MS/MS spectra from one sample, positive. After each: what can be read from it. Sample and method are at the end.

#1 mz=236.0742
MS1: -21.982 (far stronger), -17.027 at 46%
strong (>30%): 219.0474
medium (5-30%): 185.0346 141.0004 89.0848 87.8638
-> Ion formula C12H14NO2S+; adduct and structure open. Elutes at 14.6 min. CE 30.
Peak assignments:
- 219.0474 C12H11O2S+ loss of NH3
- 141.0004 C6H5O2S+ loss of C6H9N

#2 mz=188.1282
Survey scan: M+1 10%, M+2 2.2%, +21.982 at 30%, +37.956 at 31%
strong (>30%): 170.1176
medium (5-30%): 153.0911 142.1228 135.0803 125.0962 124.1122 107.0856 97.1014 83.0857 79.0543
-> Ion C9H18NO3+, likely [M+H]+ of C9H17NO3; structure open. Class: Fatty Acyls. Elutes at 14.6 min. CE 30.
Peak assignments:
- 170.1176 C9H16NO2+ loss of H2O
- 153.0911 C9H13O2+ loss of H2O + NH3
- 142.1228 C8H16NO+ loss of CH2O2
- 135.0803 C9H11O+ loss of 2 H2O + NH3
- 125.0962 C8H13O+ loss of CH5NO2
- 124.1122 C8H14N+ loss of CH2O2 + H2O
- 107.0856 C8H11+ loss of CH7NO3
- 97.1014 C7H13+ loss of C2H5NO3
- 83.0857 C6H11+ loss of C3H7NO3
- 79.0543 C6H7+ loss of C3H11NO3
Ranked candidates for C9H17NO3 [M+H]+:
- 9-amino-9-oxononanoic acid, NC(=O)CCCCCCCC(=O)O: 0.33
- 8-amino-7-oxononanoic acid, CC(N)C(=O)CCCCCC(=O)O: 0.07
- 8-amino-2-methyl-8-oxooctanoic acid, CC(CCCCCC(N)=O)C(=O)O: 0.05
- something else: 0.55

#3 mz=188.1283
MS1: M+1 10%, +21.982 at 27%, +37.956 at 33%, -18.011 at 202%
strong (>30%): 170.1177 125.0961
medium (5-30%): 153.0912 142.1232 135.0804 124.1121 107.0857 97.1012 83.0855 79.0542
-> Ion C9H18NO3+, likely [M+H]+ of C9H17NO3; structure open. Class: Fatty Acyls. Elutes at 14.4 min. CE 30.
Peak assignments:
- 170.1177 C9H16NO2+ loss of H2O
- 153.0912 C9H13O2+ loss of H2O + NH3
- 142.1232 C8H16NO+ loss of CH2O2
- 135.0804 C9H11O+ loss of 2 H2O + NH3
- 125.0961 C8H13O+ loss of CH5NO2
- 124.1121 C8H14N+ loss of CH2O2 + H2O
- 107.0857 C8H11+ loss of CH7NO3
- 97.1012 C7H13+ loss of C2H5NO3
- 83.0855 C6H11+ loss of C3H7NO3
- 79.0542 C6H7+ loss of C3H11NO3
Ranked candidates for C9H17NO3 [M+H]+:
- 9-amino-9-oxononanoic acid, NC(=O)CCCCCCCC(=O)O: 0.32
- 8-amino-7-oxononanoic acid, CC(N)C(=O)CCCCCC(=O)O: 0.07
- 8-amino-2-methyl-8-oxooctanoic acid, CC(CCCCCC(N)=O)C(=O)O: 0.05
- something else: 0.56

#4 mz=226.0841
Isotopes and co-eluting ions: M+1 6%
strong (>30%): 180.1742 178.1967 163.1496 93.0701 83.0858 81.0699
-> Ion C9H17KNO3+, likely [M+K]+ of C9H17NO3; structure open. Class: Fatty Acyls. This ion alone may not settle the call. Elutes at 14.7 min. CE 30.
Peak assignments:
- 93.0701 C7H9+ loss of C2H8KNO3
- 83.0858 C6H11+ loss of C3H6KNO3
- 81.0699 C6H9+ loss of C3H8KNO3

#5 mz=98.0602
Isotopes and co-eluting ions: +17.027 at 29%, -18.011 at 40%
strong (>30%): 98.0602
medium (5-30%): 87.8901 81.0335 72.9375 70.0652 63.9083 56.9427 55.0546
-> Ion formula C5H8NO+; adduct and structure open. May be an in-source fragment. Elutes at 14.6 min. CE 30.
Peak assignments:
- 98.0602 precursor
- 81.0335 C5H5O+ loss of NH3
- 70.0652 C4H8N+ loss of CO
- 55.0546 C4H7+ loss of HNCO

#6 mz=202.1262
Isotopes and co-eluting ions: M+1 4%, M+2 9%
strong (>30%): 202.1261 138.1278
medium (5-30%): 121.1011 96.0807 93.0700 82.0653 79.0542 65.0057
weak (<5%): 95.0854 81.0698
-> [M+H]+ of C10H19NOS. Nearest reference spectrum 9-methanesulfinylnonanenitrile, CS(=O)CCCCCCCCC#N; the fit is partial, so an isomer is as likely. (Sulfoxides). Elutes at 14.6 min. CE 30.
Peak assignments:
- 202.1261 precursor
- 138.1278 C9H16N+ loss of CH4OS
- 121.1011 C9H13+ loss of CH7NOS
- 96.0807 C6H10N+ loss of C4H10OS
- 95.0854 C7H11+ loss of C3H9NOS
- 93.0700 C7H9+ loss of C3H11NOS
- 82.0653 C5H8N+ loss of C5H12OS
- 81.0698 C6H9+ loss of C4H11NOS
- 79.0542 C6H7+ loss of C4H13NOS

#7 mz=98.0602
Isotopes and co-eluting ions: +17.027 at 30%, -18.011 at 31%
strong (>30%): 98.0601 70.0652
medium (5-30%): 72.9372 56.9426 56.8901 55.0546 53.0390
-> Ion formula C5H8NO+; adduct and structure open. May be an in-source fragment. Elutes at 14.4 min. CE 30.
Peak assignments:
- 98.0601 precursor
- 70.0652 C4H8N+ loss of CO
- 55.0546 C4H7+ loss of HNCO
- 53.0390 C4H5+ loss of CH3NO

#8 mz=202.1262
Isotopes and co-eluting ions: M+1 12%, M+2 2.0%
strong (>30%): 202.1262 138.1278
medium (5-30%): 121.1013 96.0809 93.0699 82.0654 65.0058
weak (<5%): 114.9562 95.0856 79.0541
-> [M+H]+ of C10H19NOS. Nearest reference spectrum 9-methanesulfinylnonanenitrile, CS(=O)CCCCCCCCC#N; the fit is partial, so an isomer is as likely. Belongs to Sulfoxides. Elutes at 14.5 min. CE 30.
Peak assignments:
- 202.1262 precursor
- 138.1278 C9H16N+ loss of CH4OS
- 121.1013 C9H13+ loss of CH7NOS
- 96.0809 C6H10N+ loss of C4H10OS
- 95.0856 C7H11+ loss of C3H9NOS
- 93.0699 C7H9+ loss of C3H11NOS
- 82.0654 C5H8N+ loss of C5H12OS
- 79.0541 C6H7+ loss of C4H13NOS

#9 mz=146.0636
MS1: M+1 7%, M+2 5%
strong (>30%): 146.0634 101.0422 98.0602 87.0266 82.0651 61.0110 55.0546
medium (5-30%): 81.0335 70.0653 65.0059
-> Ion formula C6H12NOS+; adduct and structure open. Class: Sulfoxides. Elutes at 14.7 min. CE 30.
Peak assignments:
- 146.0634 precursor
- 101.0422 C5H9S+ loss of CH3NO
- 98.0602 C5H8NO+ loss of CH4S
- 87.0266 C4H7S+ loss of C2H5NO
- 82.0651 C5H8N+ loss of CH4OS
- 81.0335 C5H5O+ loss of CH7NS
- 70.0653 C4H8N+ loss of C2H4OS
- 65.0059 CH5OS+ loss of C5H7N
- 61.0110 C2H5S+ loss of C4H7NO
- 55.0546 C4H7+ loss of C2H5NOS

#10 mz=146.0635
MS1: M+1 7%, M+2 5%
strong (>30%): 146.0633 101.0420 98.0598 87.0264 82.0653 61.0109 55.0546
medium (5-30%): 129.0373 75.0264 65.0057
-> Ion formula C6H12NOS+; adduct and structure open. Class: Sulfoxides. Elutes at 14.7 min. CE 30.
Peak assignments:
- 146.0633 precursor
- 129.0373 C6H9OS+ loss of NH3
- 101.0420 C5H9S+ loss of CH3NO
- 98.0598 C5H8NO+ loss of CH4S
- 87.0264 C4H7S+ loss of C2H5NO
- 82.0653 C5H8N+ loss of CH4OS
- 75.0264 C3H7S+ loss of C3H5NO
- 65.0057 CH5OS+ loss of C5H7N
- 61.0109 C2H5S+ loss of C4H7NO
- 55.0546 C4H7+ loss of C2H5NOS

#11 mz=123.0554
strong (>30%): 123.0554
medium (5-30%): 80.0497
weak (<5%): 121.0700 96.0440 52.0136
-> Ion C6H7N2O+, likely [M+H]+ of C6H6N2O; structure open. Elutes at 14.5 min. CE 30.
Peak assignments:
- 123.0554 precursor
- 96.0440 C5H6NO+ loss of HCN
- 80.0497 C5H6N+ loss of HNCO
Ranked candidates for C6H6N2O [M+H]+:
- Nicotinamide, NC(=O)c1cccnc1: 0.30
- Isonicotinamide, NC(=O)c1ccncc1: 0.30
- something else: 0.40

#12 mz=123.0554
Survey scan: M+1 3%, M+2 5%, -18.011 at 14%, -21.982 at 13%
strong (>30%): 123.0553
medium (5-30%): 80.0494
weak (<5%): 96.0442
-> [M+H]+ of C6H6N2O: Nicotinamide, NC(=O)c1cccnc1. Class: Pyridines and derivatives. Elutes at 14.6 min. CE 30.
Peak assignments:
- 123.0553 precursor
- 96.0442 C5H6NO+ loss of HCN
- 80.0494 C5H6N+ loss of HNCO
Ranked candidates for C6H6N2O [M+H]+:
- Nicotinamide, NC(=O)c1cccnc1: 0.91
- something else: 0.09

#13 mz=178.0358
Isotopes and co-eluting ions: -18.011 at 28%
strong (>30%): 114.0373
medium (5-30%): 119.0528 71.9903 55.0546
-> sulforaphane, C[S+]([O-])CCCCN=C=S or a close isomer (C6H11NOS2, [M+H]+). Class: Sulfoxides. Elutes at 14.5 min. CE 30.
Peak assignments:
- 119.0528 C5H11OS+ loss of CHNS
- 114.0373 C5H8NS+ loss of CH4OS
- 71.9903 C2H2NS+ loss of C4H10OS
- 55.0546 C4H7+ loss of C2H5NOS2
Ranked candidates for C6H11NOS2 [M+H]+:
- sulforaphane, C[S+]([O-])CCCCN=C=S: 0.47
- something else: 0.53

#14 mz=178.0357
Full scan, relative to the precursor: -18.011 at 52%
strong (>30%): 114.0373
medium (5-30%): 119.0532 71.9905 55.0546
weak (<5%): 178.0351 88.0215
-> sulforaphane, C[S+]([O-])CCCCN=C=S or a close isomer (C6H11NOS2, [M+H]+). Class: Sulfoxides. Elutes at 14.5 min. CE 30.
Peak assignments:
- 178.0351 precursor
- 119.0532 C5H11OS+ loss of CHNS
- 114.0373 C5H8NS+ loss of CH4OS
- 71.9905 C2H2NS+ loss of C4H10OS
- 55.0546 C4H7+ loss of C2H5NOS2
Ranked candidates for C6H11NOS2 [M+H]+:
- sulforaphane, C[S+]([O-])CCCCN=C=S: 0.47
- something else: 0.53

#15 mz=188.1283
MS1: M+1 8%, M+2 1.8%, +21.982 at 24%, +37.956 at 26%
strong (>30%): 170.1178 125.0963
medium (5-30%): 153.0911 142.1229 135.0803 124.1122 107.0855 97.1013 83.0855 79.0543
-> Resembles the [M+H]+ spectrum of Azelaic acid (O=C(O)CCCCCCCC(=O)O, m/z 189.1121); the precursor differs by +HN -O. So [M+H]+ of C9H17NO3. Treat the relationship as a lead only. Elutes at 14.6 min. CE 30.
Peak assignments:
- 170.1178 C9H16NO2+ loss of H2O
- 153.0911 C9H13O2+ loss of H2O + NH3
- 142.1229 C8H16NO+ loss of CH2O2
- 135.0803 C9H11O+ loss of 2 H2O + NH3
- 125.0963 C8H13O+ loss of CH5NO2
- 124.1122 C8H14N+ loss of CH2O2 + H2O
- 107.0855 C8H11+ loss of CH7NO3
- 97.1013 C7H13+ loss of C2H5NO3
- 83.0855 C6H11+ loss of C3H7NO3
- 79.0543 C6H7+ loss of C3H11NO3

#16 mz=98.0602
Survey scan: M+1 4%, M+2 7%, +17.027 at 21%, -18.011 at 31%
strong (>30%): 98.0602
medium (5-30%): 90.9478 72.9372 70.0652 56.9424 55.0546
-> Ion formula C5H8NO+; adduct and structure open. May be an in-source fragment. Elutes at 14.6 min. CE 30.
Peak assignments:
- 98.0602 precursor
- 70.0652 C4H8N+ loss of CO
- 55.0546 C4H7+ loss of HNCO

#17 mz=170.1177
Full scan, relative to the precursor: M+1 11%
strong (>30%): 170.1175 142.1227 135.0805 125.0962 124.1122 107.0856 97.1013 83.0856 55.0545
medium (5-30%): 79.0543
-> Ion formula C9H16NO2+; adduct and structure open. Elutes at 14.6 min. CE 30.
Peak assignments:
- 170.1175 precursor
- 142.1227 C8H16NO+ loss of CO
- 135.0805 C9H11O+ loss of H2O + NH3
- 125.0962 C8H13O+ loss of CH3NO
- 124.1122 C8H14N+ loss of CH2O2
- 107.0856 C8H11+ loss of CH5NO2
- 97.1013 C7H13+ loss of C2H3NO2
- 83.0856 C6H11+ loss of C3H5NO2
- 79.0543 C6H7+ loss of C3H9NO2
- 55.0545 C4H7+ loss of C5H9NO2

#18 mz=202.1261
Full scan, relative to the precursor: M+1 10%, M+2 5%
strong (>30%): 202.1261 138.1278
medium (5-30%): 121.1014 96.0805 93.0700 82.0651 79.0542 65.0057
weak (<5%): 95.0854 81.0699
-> 9-methanesulfinylnonanenitrile, C10H19NOS, [M+H]+, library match (level 2). SMILES CS(=O)CCCCCCCCC#N. Class: Organosulfur compounds > Sulfoxides. Elutes at 14.7 min. CE 30.
Peak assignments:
- 202.1261 precursor
- 138.1278 C9H16N+ loss of CH4OS
- 121.1014 C9H13+ loss of CH7NOS
- 96.0805 C6H10N+ loss of C4H10OS
- 95.0854 C7H11+ loss of C3H9NOS
- 93.0700 C7H9+ loss of C3H11NOS
- 82.0651 C5H8N+ loss of C5H12OS
- 81.0699 C6H9+ loss of C4H11NOS
- 79.0542 C6H7+ loss of C4H13NOS

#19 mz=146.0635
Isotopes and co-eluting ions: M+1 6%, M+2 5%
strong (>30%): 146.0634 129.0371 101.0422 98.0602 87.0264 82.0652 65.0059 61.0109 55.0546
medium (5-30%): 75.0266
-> Ion formula C6H12NOS+; adduct and structure open. Class: Sulfoxides. Elutes at 14.6 min. CE 30.
Peak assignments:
- 146.0634 precursor
- 129.0371 C6H9OS+ loss of NH3
- 101.0422 C5H9S+ loss of CH3NO
- 98.0602 C5H8NO+ loss of CH4S
- 87.0264 C4H7S+ loss of C2H5NO
- 82.0652 C5H8N+ loss of CH4OS
- 75.0266 C3H7S+ loss of C3H5NO
- 65.0059 CH5OS+ loss of C5H7N
- 61.0109 C2H5S+ loss of C4H7NO
- 55.0546 C4H7+ loss of C2H5NOS

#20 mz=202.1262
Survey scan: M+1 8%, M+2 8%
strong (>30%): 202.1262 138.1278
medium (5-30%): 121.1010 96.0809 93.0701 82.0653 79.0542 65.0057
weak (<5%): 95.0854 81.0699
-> Putatively 9-methanesulfinylnonanenitrile (C10H19NOS, [M+H]+): CS(=O)CCCCCCCCC#N. Belongs to Sulfoxides. Elutes at 14.6 min. CE 30.
Peak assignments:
- 202.1262 precursor
- 138.1278 C9H16N+ loss of CH4OS
- 121.1010 C9H13+ loss of CH7NOS
- 96.0809 C6H10N+ loss of C4H10OS
- 95.0854 C7H11+ loss of C3H9NOS
- 93.0701 C7H9+ loss of C3H11NOS
- 82.0653 C5H8N+ loss of C5H12OS
- 81.0699 C6H9+ loss of C4H11NOS
- 79.0542 C6H7+ loss of C4H13NOS

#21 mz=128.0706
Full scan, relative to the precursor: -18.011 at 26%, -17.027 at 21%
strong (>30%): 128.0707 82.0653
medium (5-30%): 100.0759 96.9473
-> Ion formula C6H10NO2+; adduct and structure open. Class: Carboxylic acids and derivatives. Elutes at 14.5 min. CE 30.
Peak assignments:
- 128.0707 precursor
- 100.0759 C5H10NO+ loss of CO
- 82.0653 C5H8N+ loss of CH2O2

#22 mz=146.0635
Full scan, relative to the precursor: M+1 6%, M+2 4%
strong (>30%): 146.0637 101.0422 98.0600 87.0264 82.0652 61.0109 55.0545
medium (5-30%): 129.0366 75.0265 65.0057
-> Ion formula C6H12NOS+; adduct and structure open. Class: Sulfoxides. Elutes at 14.5 min. CE 30.
Peak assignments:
- 146.0637 precursor
- 129.0366 C6H9OS+ loss of NH3
- 101.0422 C5H9S+ loss of CH3NO
- 98.0600 C5H8NO+ loss of CH4S
- 87.0264 C4H7S+ loss of C2H5NO
- 82.0652 C5H8N+ loss of CH4OS
- 75.0265 C3H7S+ loss of C3H5NO
- 65.0057 CH5OS+ loss of C5H7N
- 61.0109 C2H5S+ loss of C4H7NO
- 55.0545 C4H7+ loss of C2H5NOS

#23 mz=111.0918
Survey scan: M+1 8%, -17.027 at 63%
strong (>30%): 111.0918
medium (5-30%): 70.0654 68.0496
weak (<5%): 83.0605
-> Ion formula C6H11N2+; adduct and structure open. Elutes at 14.4 min. CE 30.
Peak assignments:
- 111.0918 precursor
- 83.0605 C4H7N2+ loss of C2H4
- 70.0654 C4H8N+ loss of C2H3N
- 68.0496 C4H6N+ loss of C2H5N

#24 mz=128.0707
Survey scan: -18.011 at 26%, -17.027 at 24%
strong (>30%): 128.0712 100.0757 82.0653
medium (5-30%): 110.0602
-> Ion formula C6H10NO2+; adduct and structure open. Elutes at 14.7 min. CE 30.
Peak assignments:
- 128.0712 precursor
- 110.0602 C6H8NO+ loss of H2O
- 100.0757 C5H10NO+ loss of CO
- 82.0653 C5H8N+ loss of CH2O2

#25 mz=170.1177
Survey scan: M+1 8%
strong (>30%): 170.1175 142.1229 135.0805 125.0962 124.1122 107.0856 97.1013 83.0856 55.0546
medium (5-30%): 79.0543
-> Ion formula C9H16NO2+; adduct and structure open. Elutes at 14.5 min. CE 30.
Peak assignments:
- 170.1175 precursor
- 142.1229 C8H16NO+ loss of CO
- 135.0805 C9H11O+ loss of H2O + NH3
- 125.0962 C8H13O+ loss of CH3NO
- 124.1122 C8H14N+ loss of CH2O2
- 107.0856 C8H11+ loss of CH5NO2
- 97.1013 C7H13+ loss of C2H3NO2
- 83.0856 C6H11+ loss of C3H5NO2
- 79.0543 C6H7+ loss of C3H9NO2
- 55.0546 C4H7+ loss of C5H9NO2

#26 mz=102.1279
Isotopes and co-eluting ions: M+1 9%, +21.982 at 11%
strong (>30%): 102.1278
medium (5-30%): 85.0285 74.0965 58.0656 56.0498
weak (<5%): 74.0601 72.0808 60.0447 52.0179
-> Ion C6H16N+, likely [M+H]+ of C6H15N; structure open. Class: Organonitrogen compounds. Elutes at 14.6 min. CE 30.
Peak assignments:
- 102.1278 precursor
- 74.0965 C4H12N+ loss of C2H4
- 72.0808 C4H10N+ loss of C2H6
- 58.0656 C3H8N+ loss of C3H8
Ranked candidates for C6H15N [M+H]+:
- Triethylamine, CCN(CC)CC: 0.44
- something else: 0.56

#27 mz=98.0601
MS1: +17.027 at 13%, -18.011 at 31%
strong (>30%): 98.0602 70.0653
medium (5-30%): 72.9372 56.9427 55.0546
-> Ion formula C5H8NO+; adduct and structure open. May be an in-source fragment. Elutes at 14.5 min. CE 30.
Peak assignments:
- 98.0602 precursor
- 70.0653 C4H8N+ loss of CO
- 55.0546 C4H7+ loss of HNCO

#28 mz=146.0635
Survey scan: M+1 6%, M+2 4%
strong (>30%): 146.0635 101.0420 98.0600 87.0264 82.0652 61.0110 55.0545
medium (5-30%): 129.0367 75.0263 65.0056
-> Ion formula C6H12NOS+; adduct and structure open. Class: Sulfoxides. Elutes at 14.5 min. CE 30.
Peak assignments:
- 146.0635 precursor
- 129.0367 C6H9OS+ loss of NH3
- 101.0420 C5H9S+ loss of CH3NO
- 98.0600 C5H8NO+ loss of CH4S
- 87.0264 C4H7S+ loss of C2H5NO
- 82.0652 C5H8N+ loss of CH4OS
- 75.0263 C3H7S+ loss of C3H5NO
- 65.0056 CH5OS+ loss of C5H7N
- 61.0110 C2H5S+ loss of C4H7NO
- 55.0545 C4H7+ loss of C2H5NOS

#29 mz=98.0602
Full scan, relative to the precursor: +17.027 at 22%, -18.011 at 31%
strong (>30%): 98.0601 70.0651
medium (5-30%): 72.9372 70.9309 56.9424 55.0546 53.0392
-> Ion formula C5H8NO+; adduct and structure open. May be an in-source fragment. Elutes at 14.7 min. CE 30.
Peak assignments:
- 98.0601 precursor
- 70.0651 C4H8N+ loss of CO
- 55.0546 C4H7+ loss of HNCO
- 53.0392 C4H5+ loss of CH3NO

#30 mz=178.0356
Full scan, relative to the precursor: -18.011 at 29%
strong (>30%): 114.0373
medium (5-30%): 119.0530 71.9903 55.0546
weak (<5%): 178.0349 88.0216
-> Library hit: sulforaphane; C6H11NOS2; [M+H]+; C(CCCN=C=S)S(C)=O. Class: Sulfoxides. Elutes at 14.6 min. CE 30.
Peak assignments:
- 178.0349 precursor
- 119.0530 C5H11OS+ loss of CHNS
- 114.0373 C5H8NS+ loss of CH4OS
- 71.9903 C2H2NS+ loss of C4H10OS
- 55.0546 C4H7+ loss of C2H5NOS2

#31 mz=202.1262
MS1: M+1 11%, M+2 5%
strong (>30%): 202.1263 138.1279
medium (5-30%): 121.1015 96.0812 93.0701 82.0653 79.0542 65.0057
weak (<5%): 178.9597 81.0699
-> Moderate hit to 9-methanesulfinylnonanenitrile, O=S(C)CCCCCCCCC#N; C10H19NOS as [M+H]+. The formula is firmer than the structure. Class: Organosulfur compounds > Sulfoxides. Elutes at 14.4 min. CE 30.
Peak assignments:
- 202.1263 precursor
- 138.1279 C9H16N+ loss of CH4OS
- 121.1015 C9H13+ loss of CH7NOS
- 96.0812 C6H10N+ loss of C4H10OS
- 93.0701 C7H9+ loss of C3H11NOS
- 82.0653 C5H8N+ loss of C5H12OS
- 81.0699 C6H9+ loss of C4H11NOS
- 79.0542 C6H7+ loss of C4H13NOS

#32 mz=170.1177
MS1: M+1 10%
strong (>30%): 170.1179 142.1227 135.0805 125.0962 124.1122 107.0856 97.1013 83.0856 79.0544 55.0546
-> Ion formula C9H16NO2+; adduct and structure open. Elutes at 14.6 min. CE 30.
Peak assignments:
- 170.1179 precursor
- 142.1227 C8H16NO+ loss of CO
- 135.0805 C9H11O+ loss of H2O + NH3
- 125.0962 C8H13O+ loss of CH3NO
- 124.1122 C8H14N+ loss of CH2O2
- 107.0856 C8H11+ loss of CH5NO2
- 97.1013 C7H13+ loss of C2H3NO2
- 83.0856 C6H11+ loss of C3H5NO2
- 79.0544 C6H7+ loss of C3H9NO2
- 55.0546 C4H7+ loss of C5H9NO2

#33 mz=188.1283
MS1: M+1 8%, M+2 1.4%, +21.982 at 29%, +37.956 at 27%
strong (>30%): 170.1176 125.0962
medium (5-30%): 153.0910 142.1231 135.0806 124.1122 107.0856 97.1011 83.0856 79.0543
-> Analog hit: Azelaic acid | O=C(O)CCCCCCCC(=O)O | [M+H]+ | delta -0.9840 | +HN -O. That gives C9H17NO3 ([M+H]+). Treat the relationship as a lead only. Elutes at 14.7 min. CE 30.
Peak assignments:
- 170.1176 C9H16NO2+ loss of H2O
- 153.0910 C9H13O2+ loss of H2O + NH3
- 142.1231 C8H16NO+ loss of CH2O2
- 135.0806 C9H11O+ loss of 2 H2O + NH3
- 125.0962 C8H13O+ loss of CH5NO2
- 124.1122 C8H14N+ loss of CH2O2 + H2O
- 107.0856 C8H11+ loss of CH7NO3
- 97.1011 C7H13+ loss of C2H5NO3
- 83.0856 C6H11+ loss of C3H7NO3
- 79.0543 C6H7+ loss of C3H11NO3

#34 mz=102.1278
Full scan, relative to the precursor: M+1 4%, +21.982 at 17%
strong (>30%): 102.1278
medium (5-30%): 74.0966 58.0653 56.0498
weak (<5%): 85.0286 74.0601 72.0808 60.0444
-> Ion C6H16N+, likely [M+H]+ of C6H15N; structure open. Class: Organonitrogen compounds. Elutes at 14.6 min. CE 30.
Peak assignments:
- 102.1278 precursor
- 74.0966 C4H12N+ loss of C2H4
- 72.0808 C4H10N+ loss of C2H6
- 58.0653 C3H8N+ loss of C3H8
Ranked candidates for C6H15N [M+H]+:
- Triethylamine, CCN(CC)CC: 0.44
- something else: 0.56

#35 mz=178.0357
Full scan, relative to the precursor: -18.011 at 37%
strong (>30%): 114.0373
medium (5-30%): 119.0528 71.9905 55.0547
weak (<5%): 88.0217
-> sulforaphane, C[S+]([O-])CCCCN=C=S or a close isomer (C6H11NOS2, [M+H]+). Class: Sulfoxides. Elutes at 14.7 min. CE 30.
Peak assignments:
- 119.0528 C5H11OS+ loss of CHNS
- 114.0373 C5H8NS+ loss of CH4OS
- 88.0217 C3H6NS+ loss of C3H6OS
- 71.9905 C2H2NS+ loss of C4H10OS
- 55.0547 C4H7+ loss of C2H5NOS2
Ranked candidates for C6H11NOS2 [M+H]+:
- sulforaphane, C[S+]([O-])CCCCN=C=S: 0.47
- something else: 0.53

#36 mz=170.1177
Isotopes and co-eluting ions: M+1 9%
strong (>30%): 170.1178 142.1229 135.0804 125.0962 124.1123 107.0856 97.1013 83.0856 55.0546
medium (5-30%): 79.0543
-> Ion formula C9H16NO2+; adduct and structure open. Elutes at 14.7 min. CE 30.
Peak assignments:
- 170.1178 precursor
- 142.1229 C8H16NO+ loss of CO
- 135.0804 C9H11O+ loss of H2O + NH3
- 125.0962 C8H13O+ loss of CH3NO
- 124.1123 C8H14N+ loss of CH2O2
- 107.0856 C8H11+ loss of CH5NO2
- 97.1013 C7H13+ loss of C2H3NO2
- 83.0856 C6H11+ loss of C3H5NO2
- 79.0543 C6H7+ loss of C3H9NO2
- 55.0546 C4H7+ loss of C5H9NO2

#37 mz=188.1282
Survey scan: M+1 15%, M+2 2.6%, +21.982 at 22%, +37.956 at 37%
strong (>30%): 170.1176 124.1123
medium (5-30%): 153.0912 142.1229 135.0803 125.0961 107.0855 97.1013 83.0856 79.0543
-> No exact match. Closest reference: Azelaic acid, O=C(O)CCCCCCCC(=O)O ([M+H]+ 189.1121), shifted by -0.9840 (+HN -O). So [M+H]+ of C9H17NO3. The formula is firmer than the structure. Elutes at 14.5 min. CE 30.
Peak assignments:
- 170.1176 C9H16NO2+ loss of H2O
- 153.0912 C9H13O2+ loss of H2O + NH3
- 142.1229 C8H16NO+ loss of CH2O2
- 135.0803 C9H11O+ loss of 2 H2O + NH3
- 125.0961 C8H13O+ loss of CH5NO2
- 124.1123 C8H14N+ loss of CH2O2 + H2O
- 107.0855 C8H11+ loss of CH7NO3
- 97.1013 C7H13+ loss of C2H5NO3
- 83.0856 C6H11+ loss of C3H7NO3
- 79.0543 C6H7+ loss of C3H11NO3

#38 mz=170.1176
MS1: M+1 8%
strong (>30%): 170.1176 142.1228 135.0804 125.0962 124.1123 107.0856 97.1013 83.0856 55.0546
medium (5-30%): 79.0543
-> Ion formula C9H16NO2+; adduct and structure open. Elutes at 14.5 min. CE 30.
Peak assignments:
- 170.1176 precursor
- 142.1228 C8H16NO+ loss of CO
- 135.0804 C9H11O+ loss of H2O + NH3
- 125.0962 C8H13O+ loss of CH3NO
- 124.1123 C8H14N+ loss of CH2O2
- 107.0856 C8H11+ loss of CH5NO2
- 97.1013 C7H13+ loss of C2H3NO2
- 83.0856 C6H11+ loss of C3H5NO2
- 79.0543 C6H7+ loss of C3H9NO2
- 55.0546 C4H7+ loss of C5H9NO2

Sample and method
Source: Arabidopsis thaliana
Mass spectrometer: Thermo Q Exactive HF hybrid Orbitrap
Method: HILIC amide, positive mode
Material: plant tissue
Project: Arabidopsis Nit1 knockout metabolomics
